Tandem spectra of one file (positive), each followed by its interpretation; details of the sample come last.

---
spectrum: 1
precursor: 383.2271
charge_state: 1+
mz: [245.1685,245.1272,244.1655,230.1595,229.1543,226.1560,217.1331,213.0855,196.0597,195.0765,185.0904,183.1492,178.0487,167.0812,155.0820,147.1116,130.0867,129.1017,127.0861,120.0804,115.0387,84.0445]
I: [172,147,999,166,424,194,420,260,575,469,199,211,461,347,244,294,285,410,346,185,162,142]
Ion C18H31N4O5+, likely [M+H]+ of C18H30N4O5; structure open. Class: Polypeptides. (p = 0.93). RT 2.5 min.

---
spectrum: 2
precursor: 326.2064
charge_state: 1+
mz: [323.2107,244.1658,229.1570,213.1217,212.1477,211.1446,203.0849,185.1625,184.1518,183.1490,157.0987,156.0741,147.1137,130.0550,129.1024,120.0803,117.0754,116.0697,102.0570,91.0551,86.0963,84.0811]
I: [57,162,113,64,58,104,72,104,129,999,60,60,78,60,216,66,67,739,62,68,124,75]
Ion C16H28N3O4+, likely [M+H]+ of C16H27N3O4; structure open. (p = 0.95). RT 2.5 min.

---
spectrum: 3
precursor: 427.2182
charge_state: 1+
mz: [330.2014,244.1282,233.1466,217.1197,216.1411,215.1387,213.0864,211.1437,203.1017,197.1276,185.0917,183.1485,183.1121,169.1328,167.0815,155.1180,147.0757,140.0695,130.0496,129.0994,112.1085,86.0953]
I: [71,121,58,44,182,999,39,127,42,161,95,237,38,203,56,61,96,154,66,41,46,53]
Assigned ions: 215.1387 C10H19N2O3+, 183.1485 C10H19N2O+. Ion formula C19H31N4O7+; adduct and structure open. (p = 0.90). RT 2.4 min.
Possible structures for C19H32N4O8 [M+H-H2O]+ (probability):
  17% CC(C)C(NC(=O)C1CCCN1C(=O)C(NC(=O)C(N)CCC(=O)O)C(C)O)C(=O)O (in silico)
  83% something else

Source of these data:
Source given for the study: environmental samples
MS platform: maXis
Preparation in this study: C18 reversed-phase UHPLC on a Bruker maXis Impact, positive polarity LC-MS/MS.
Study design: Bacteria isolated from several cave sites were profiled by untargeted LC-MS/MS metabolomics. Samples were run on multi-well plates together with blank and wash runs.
Material: bacterial isolate
Setting: cave
Dataset: Cave Bacteria Metabolic Profiling
Tags: Cave Bacteria
Repository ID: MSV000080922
